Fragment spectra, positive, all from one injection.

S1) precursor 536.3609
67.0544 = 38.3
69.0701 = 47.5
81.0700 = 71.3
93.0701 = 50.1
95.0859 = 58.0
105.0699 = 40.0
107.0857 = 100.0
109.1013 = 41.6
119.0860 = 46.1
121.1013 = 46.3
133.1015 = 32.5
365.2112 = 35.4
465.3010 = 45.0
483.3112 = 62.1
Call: Main product ions: 107.0857 C8H11+, 81.0700 C6H9+. Likely formula C30H46O7 ([M+NH4]+, ion C30H50NO7+). Elutes at 6.3 min.

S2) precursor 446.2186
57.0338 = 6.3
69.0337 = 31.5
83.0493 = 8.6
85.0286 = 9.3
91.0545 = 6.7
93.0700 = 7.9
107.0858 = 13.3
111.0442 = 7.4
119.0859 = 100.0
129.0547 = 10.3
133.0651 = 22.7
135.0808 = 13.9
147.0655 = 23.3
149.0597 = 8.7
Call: Unassigned. Elutes at 6.2 min.

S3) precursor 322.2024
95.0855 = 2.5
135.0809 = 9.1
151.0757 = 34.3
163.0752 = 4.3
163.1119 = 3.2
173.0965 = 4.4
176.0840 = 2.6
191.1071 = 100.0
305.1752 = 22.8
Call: Peaks explained: 191.1071 C12H15O2+, 151.0757 C9H11O2+, 135.0809 C9H11O+. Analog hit: [4-(4-methoxyphenyl)oxan-4-yl]-piperidin-1-ylmethanone | COc1ccc(C2(C(=O)N3CCCCC3)CCOCC2)cc1 | [M+H]+ | delta +18.0106 | +H2O. Ion formula C18H28NO4+. The scaffold is a hypothesis. Elutes at 6.3 min.

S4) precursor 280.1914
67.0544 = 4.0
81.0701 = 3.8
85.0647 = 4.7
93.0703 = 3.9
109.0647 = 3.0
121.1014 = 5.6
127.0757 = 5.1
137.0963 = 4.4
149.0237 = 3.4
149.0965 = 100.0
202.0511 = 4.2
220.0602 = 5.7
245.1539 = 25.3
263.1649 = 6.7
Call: The ion is C16H26NO3+. Elutes at 6.2 min.

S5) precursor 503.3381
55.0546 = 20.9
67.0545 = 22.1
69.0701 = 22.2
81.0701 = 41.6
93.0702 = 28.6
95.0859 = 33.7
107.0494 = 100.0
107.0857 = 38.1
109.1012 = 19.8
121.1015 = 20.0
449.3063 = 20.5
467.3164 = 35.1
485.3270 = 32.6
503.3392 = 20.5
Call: Assigned ions: 107.0494 C7H7O+, 81.0701 C6H9+. The ion is C30H47O6+. Elutes at 6.4 min.

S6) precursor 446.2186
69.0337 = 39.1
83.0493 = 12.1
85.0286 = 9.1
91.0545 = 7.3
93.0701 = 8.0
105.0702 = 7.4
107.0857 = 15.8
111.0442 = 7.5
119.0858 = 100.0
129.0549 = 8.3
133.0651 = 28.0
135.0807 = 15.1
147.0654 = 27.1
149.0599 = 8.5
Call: No confident match or formula. Elutes at 6.3 min.

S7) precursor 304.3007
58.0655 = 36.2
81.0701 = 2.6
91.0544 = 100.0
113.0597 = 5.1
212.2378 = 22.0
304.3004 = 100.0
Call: Peaks explained: 212.2378 C14H30N+, 91.0544 C7H7+, 58.0655 C3H8N+. The ion is C21H38N+. Class: Benzene and substituted derivatives. Elutes at 6.7 min.

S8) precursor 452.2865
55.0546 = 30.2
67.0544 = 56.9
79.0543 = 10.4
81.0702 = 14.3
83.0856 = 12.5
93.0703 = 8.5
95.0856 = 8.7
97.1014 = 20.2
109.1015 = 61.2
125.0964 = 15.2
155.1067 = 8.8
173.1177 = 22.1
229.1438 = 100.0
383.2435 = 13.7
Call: Likely formula C21H38O9 ([M+NH4]+, ion C21H42NO9+). Elutes at 6.4 min.

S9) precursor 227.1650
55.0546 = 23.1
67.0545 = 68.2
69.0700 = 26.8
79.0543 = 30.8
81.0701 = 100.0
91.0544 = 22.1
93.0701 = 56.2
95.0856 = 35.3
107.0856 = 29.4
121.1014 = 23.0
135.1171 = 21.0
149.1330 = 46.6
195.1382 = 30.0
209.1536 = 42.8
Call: Fragments: 149.1330 C11H17+, 93.0701 C7H9+, 81.0701 C6H9+, 67.0545 C5H7+. Level 3: related to the [M+H-H2O]+ ion of Dodecanedioic acid, O=C(O)CCCCCCCCCCC(=O)O, with +CH2 (+14.0157 Da). Ion formula C13H23O3+. The link is tentative. Elutes at 6.4 min.

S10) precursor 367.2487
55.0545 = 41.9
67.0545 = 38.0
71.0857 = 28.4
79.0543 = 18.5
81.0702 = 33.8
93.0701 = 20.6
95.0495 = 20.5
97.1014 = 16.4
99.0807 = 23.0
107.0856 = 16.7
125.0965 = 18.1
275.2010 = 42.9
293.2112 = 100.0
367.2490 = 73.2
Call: The ion is C21H35O5+. Elutes at 6.8 min.

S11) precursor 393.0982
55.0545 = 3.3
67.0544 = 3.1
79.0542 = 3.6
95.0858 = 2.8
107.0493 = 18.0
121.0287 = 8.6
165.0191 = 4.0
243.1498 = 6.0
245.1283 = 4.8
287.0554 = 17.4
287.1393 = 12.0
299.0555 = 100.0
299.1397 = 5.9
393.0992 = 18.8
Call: Likely formula C22H16O7 ([M+H]+, ion C22H17O7+). Class: Diarylheptanoids. Elutes at 6.1 min.

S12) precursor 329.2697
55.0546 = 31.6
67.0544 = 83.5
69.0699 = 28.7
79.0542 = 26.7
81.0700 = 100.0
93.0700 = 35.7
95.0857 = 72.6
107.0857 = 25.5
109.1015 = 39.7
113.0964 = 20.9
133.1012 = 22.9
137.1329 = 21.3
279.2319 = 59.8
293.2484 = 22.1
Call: Fragments: 279.2319 C18H31O2+, 95.0857 C7H11+, 81.0700 C6H9+, 67.0544 C5H7+. Likely formula C19H36O4 ([M+H]+, ion C19H37O4+). Elutes at 6.6 min.

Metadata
Organism or sample type: Mus musculus
Instrument: Q Exactive
Title: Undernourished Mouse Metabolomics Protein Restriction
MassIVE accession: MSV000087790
